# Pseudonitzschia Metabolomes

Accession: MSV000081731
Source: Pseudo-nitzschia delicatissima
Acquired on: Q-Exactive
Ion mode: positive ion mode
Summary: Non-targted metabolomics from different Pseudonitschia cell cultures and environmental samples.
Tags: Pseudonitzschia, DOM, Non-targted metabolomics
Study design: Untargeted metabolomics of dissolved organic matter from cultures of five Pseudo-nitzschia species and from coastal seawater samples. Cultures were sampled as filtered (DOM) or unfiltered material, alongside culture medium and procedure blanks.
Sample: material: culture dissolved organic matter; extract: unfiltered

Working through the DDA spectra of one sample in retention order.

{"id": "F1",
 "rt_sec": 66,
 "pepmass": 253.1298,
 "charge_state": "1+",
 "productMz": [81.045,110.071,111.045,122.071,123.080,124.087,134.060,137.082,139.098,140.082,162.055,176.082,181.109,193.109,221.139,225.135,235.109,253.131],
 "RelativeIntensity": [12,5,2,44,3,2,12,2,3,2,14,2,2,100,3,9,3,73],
 "ann": ["C4H5N2+","C5H8N3+","","C6H8N3+","","","C8H8NO+","","","","C9H8NO2+","","","C9H13N4O+","","C10H17N4O2+","","C11H17N4O3+ (precursor)"]}
-> The ion is C11H17N4O3+. Likely class: Diazines. Estimated probability 0.99.
Structure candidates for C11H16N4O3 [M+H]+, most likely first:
CC(=O)OCCC(=O)NCc1cnc(C)nc1N (in silico), p=0.13
something else, p=0.87

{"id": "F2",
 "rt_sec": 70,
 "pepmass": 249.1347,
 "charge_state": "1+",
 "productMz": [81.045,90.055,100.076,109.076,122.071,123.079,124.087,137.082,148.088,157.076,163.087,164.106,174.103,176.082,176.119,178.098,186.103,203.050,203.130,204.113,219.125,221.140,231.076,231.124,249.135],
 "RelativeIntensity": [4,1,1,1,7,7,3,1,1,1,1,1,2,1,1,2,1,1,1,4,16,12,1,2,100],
 "ann": ["C4H5N2+","","C5H10NO+","","C6H8N3+","C6H9N3+•","C6H10N3+","C6H9N4+","C8H10N3+","C10H9N2+","","","C10H12N3+","C9H10N3O+","","C9H12N3O+","C11H12N3+","","","C11H14N3O+","C11H15N4O+","","","C12H15N4O+","C12H17N4O2+ (precursor)"]}
-> Tentative composition C12H17N4O2+. Estimated probability 0.78.

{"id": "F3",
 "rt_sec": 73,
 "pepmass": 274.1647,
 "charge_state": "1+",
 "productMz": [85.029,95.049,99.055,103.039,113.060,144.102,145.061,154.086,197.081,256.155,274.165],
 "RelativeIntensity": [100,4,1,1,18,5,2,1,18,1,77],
 "ann": ["C4H5O2+","C6H7O+","","","C6H9O2+","C7H14NO2+","","","C10H13O4+","","C13H24NO5+ (precursor)"]}
-> Lipid: CAR 6:1;O (C13H23NO5, [M+H]+). The places of the oxygens and of any double bond are not determined.

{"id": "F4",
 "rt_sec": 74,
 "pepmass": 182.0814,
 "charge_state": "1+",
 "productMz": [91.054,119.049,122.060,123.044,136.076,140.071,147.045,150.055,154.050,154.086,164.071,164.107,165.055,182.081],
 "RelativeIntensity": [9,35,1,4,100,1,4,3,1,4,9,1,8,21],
 "ann": ["C7H7+","C8H7O+","","C7H7O2+","C8H10NO+","","C9H7O2+","","","","","","C9H9O3+","C9H12NO3+ (precursor)"]}
-> [M+H]+ of Tyrosine (C9H11NO3); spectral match. c1cc(CC(N)C(=O)O)ccc1O The isomer o-Tyrosine (NC(Cc1ccccc1O)C(=O)O) fits about as well. Compound class: Organic acids and derivatives / Carboxylic acids and derivatives.

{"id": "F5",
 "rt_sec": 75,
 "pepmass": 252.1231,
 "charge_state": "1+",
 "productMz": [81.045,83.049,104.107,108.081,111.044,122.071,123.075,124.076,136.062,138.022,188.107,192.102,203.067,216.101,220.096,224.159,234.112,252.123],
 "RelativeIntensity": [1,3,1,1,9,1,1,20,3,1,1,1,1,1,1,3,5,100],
 "ann": ["","C5H7O+","","C7H10N+","C6H7O2+","","","C7H10NO+","","","C12H14NO+","C11H14NO2+","","","","","C13H16NO3+","C13H18NO4+ (precursor)"]}
-> C13H18NO4+; most likely C13H17NO4 as [M+H]+. No structure assigned. Estimated probability 0.77.

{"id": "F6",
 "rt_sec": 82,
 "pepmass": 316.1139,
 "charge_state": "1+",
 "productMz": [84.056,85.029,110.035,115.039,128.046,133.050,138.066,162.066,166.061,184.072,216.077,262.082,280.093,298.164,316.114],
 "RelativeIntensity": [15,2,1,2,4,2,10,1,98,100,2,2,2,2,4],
 "ann": ["C3H6N3+","","","","C4H6N3O2+","","C6H8N3O+","","C7H8N3O2+","C7H10N3O3+","","","","","C12H18N3O7+ (precursor)"]}
-> Formula only (level 4): C12H17N3O7, [M+H]+.

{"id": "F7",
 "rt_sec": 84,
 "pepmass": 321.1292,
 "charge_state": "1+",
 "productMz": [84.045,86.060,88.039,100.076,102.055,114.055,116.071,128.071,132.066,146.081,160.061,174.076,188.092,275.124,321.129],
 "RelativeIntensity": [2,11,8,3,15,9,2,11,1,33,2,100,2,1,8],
 "ann": ["","C4H8NO+","C3H6NO2+","","C4H8NO2+","C5H8NO2+","","C6H10NO2+","","C6H12NO3+","","C7H12NO4+","","","C12H21N2O8+ (precursor)"]}
-> C12H21N2O8+; most likely C12H20N2O8 as [M+H]+. No structure assigned. Likely class: Carboxylic acids and derivatives. Estimated probability 0.99.
Structure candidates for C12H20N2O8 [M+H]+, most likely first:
COC(=O)CN(CCN(CC(=O)O)CC(=O)OC)CC(=O)O, p=0.15
CC(C(=O)O)N(CCN(CC(=O)O)C(C)C(=O)O)CC(=O)O, p=0.07
O=C(O)CCN(CCN(CCC(=O)O)CC(=O)O)CC(=O)O, p=0.04
something else, p=0.74

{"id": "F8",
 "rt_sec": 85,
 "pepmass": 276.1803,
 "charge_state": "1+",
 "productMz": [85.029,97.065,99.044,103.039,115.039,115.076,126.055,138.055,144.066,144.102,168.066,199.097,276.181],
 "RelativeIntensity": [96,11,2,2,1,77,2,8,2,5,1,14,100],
 "ann": ["C4H5O2+","C6H9O+","","","","C6H11O2+","","C7H8NO2+","","C7H14NO2+","","C10H15O4+","C13H26NO5+ (precursor)"]}
-> Lipid: CAR 6:0;O (C13H25NO5, [M+H]+).

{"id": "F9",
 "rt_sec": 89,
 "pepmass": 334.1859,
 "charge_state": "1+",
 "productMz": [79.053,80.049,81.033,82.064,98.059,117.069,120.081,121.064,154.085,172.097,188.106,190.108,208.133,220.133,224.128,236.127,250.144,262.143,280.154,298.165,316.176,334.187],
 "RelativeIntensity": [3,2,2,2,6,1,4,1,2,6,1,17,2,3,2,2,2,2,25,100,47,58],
 "ann": ["","","","","","","","","","C8H14NO3+","","C8H16NO4+","","","","","","","C15H22NO4+","C15H24NO5+","C15H26NO6+","C15H28NO7+ (precursor)"]}
-> C15H28NO7+; most likely C15H27NO7 as [M+H]+. No structure assigned. Estimated probability 0.91.

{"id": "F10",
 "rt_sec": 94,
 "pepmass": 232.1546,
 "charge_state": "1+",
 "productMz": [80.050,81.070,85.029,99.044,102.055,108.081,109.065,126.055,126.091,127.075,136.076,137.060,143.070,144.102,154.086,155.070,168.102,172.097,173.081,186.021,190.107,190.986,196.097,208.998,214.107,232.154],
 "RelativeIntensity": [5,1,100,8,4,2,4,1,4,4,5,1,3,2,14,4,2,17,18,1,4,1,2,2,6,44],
 "ann": ["C5H6N+","","C4H5O2+","C5H7O2+","C4H8NO2+","","C7H9O+","","C7H12NO+","","C8H10NO+","","","","C8H12NO2+","","","C8H14NO3+","C8H13O4+","","","","","","","C11H22NO4+ (precursor)"]}
-> Level 3: CAR 4:0 | C11H21NO4 | [M+H]+. The spectrum gives chain length, not branching or attachment site.

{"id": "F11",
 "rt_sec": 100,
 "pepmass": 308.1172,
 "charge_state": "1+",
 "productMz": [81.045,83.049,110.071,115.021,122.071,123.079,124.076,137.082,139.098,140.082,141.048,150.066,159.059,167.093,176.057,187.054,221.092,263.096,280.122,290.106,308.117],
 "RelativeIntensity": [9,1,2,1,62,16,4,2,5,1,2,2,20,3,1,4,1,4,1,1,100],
 "ann": ["C4H5N2+","","","","C6H8N3+","C6H9N3+•","","","C6H11N4+","","","","C6H11N2OS+","C7H11N4O+","","C7H11N2O2S+","","C12H15N4OS+","","","C13H18N5O2S+ (precursor)"]}
-> The ion is C13H18N5O2S+. Estimated probability 0.91.

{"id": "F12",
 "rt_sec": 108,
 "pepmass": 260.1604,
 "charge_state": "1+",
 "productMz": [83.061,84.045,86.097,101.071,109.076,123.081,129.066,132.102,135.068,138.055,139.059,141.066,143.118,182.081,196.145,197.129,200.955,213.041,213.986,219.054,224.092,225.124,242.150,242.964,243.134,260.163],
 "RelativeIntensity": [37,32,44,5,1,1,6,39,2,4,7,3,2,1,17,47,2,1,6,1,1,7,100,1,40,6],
 "ann": ["C4H7N2+","C4H6NO+","C5H12N+","C4H9N2O+","","","C5H9N2O2+","C6H14NO2+","","","","","","","C10H18N3O+","C10H17N2O2+","","","","","","C11H17N2O3+","C11H20N3O3+","","C11H19N2O4+","C11H22N3O4+ (precursor)"]}
-> C11H22N3O4+; most likely C11H21N3O4 as [M+H]+. No structure assigned. Likely class: Carboxylic acids and derivatives. Estimated probability 0.98.
Structure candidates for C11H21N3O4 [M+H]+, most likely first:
Gln-Ile, CCC(C)C(NC(=O)C(N)CCC(N)=O)C(=O)O, p=0.10
Gln-Leu, CC(C)CC(NC(=O)C(N)CCC(N)=O)C(=O)O, p=0.06
something else, p=0.84

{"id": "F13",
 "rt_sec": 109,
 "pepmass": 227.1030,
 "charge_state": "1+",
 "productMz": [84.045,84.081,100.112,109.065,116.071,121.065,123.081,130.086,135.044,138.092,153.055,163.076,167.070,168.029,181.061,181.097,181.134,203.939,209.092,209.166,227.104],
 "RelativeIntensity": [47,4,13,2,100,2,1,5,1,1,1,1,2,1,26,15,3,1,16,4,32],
 "ann": ["C4H6NO+","C5H10N+","","","C5H10NO2+","","","","","","","","C9H11O3+","","","C9H13N2O2+","","","C10H13N2O3+","","C10H15N2O4+ (precursor)"]}
-> Level 3: C10H14N2O4 | [M+H]+ | PyroGlu-Pro or isomer | C1(C(=O)O)CCCN1C(=O)C1CCC(=O)N1. Belongs to Organic acids and derivatives / Carboxylic acids and derivatives.

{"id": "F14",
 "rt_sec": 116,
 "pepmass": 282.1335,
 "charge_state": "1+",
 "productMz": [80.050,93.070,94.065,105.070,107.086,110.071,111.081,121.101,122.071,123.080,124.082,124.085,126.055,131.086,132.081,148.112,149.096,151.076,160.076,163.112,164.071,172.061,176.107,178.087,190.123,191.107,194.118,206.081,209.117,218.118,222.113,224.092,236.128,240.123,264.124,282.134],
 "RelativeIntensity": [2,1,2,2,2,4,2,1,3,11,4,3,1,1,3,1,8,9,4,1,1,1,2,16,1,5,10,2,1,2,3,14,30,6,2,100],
 "ann": ["C5H6N+","C7H9+","C6H8N+","C8H9+","C8H11+","","C7H11O+","","","C8H11O+","","","C6H8NO2+","C10H11+","C9H10N+","","C10H13O+","C9H11O2+","C10H10NO+","","","C7H10NO4+","C11H14NO+","C10H12NO2+","C12H16NO+","C12H15O2+","C11H16NO2+","C11H12NO3+","","C13H16NO2+","C12H16NO3+","C11H14NO4+","C13H18NO3+","C12H18NO4+","C14H18NO4+","C14H20NO5+ (precursor)"]}
-> Tentative composition C14H20NO5+. Estimated probability 0.59.

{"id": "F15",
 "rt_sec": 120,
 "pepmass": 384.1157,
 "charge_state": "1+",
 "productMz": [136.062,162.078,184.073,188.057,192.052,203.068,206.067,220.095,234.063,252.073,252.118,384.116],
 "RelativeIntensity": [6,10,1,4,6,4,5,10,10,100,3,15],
 "ann": ["C5H6N5+ protonated adenine","C7H8N5+","","C8H6N5O+","C7H6N5O2+","","","","C9H8N5O3+","C9H10N5O4+ (piece *n1cnc2c(NC(CC(=O)O)C(=O)O)ncnc21)","","C14H18N5O8+ (precursor)"]}
-> Neutral formula C14H17N5O8 ([M+H]+); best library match S-N6-succinyladenosine, SMILES O=C(O)CC(Nc1ncnc2c1ncn2C1OC(CO)C(O)C1O)C(=O)O. Belongs to Purine nucleosides.

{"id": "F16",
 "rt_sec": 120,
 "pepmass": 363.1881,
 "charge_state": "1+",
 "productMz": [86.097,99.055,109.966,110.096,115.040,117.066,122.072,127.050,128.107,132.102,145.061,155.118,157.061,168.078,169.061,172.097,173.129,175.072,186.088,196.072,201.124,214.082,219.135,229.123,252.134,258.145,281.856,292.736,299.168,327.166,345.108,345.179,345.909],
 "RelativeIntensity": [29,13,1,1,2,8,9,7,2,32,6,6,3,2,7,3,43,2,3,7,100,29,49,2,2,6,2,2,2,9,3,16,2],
 "ann": ["C5H12N+","C4H7N2O+","","","","C4H9N2O2+","C6H8N3+","C5H7N2O2+","","C6H14NO2+","C5H9N2O3+","C8H15N2O+","","","C7H9N2O3+","","C8H17N2O2+","","","C8H10N3O3+","C9H17N2O3+","C8H12N3O4+","C9H19N2O4+","","","C11H20N3O4+","","","","C14H23N4O5+","","",""]}
-> C14H27N4O7+; most likely C14H26N4O7 as [M+H]+. No structure assigned. Likely class: Polypeptides. Estimated probability 0.99.

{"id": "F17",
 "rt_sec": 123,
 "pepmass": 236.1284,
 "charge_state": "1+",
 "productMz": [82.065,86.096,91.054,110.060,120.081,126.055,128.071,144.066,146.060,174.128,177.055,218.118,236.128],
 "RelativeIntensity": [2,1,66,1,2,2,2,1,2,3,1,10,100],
 "ann": ["","","C7H7+","","","","","","","C12H16N+","","C13H16NO2+","C13H18NO3+ (precursor)"]}
-> The ion is C13H18NO3+. Estimated probability 1.00.

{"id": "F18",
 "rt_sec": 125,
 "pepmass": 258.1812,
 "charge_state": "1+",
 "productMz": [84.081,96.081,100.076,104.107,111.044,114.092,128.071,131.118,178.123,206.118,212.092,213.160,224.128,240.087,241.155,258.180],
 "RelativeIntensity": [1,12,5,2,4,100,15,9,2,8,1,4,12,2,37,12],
 "ann": ["","C6H10N+","C5H10NO+","","","C6H12NO+","C6H10NO2+","C6H15N2O+","","","","","","","C12H21N2O3+","C12H24N3O3+ (precursor)"]}
-> C12H24N3O3+; most likely C12H23N3O3 as [M+H]+. No structure assigned. Likely class: Fatty Acyls. Estimated probability 0.97.
Structure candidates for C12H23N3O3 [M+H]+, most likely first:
NC(=O)CCCCCNC(=O)CCCCC(N)=O (in silico), p=0.18
something else, p=0.82
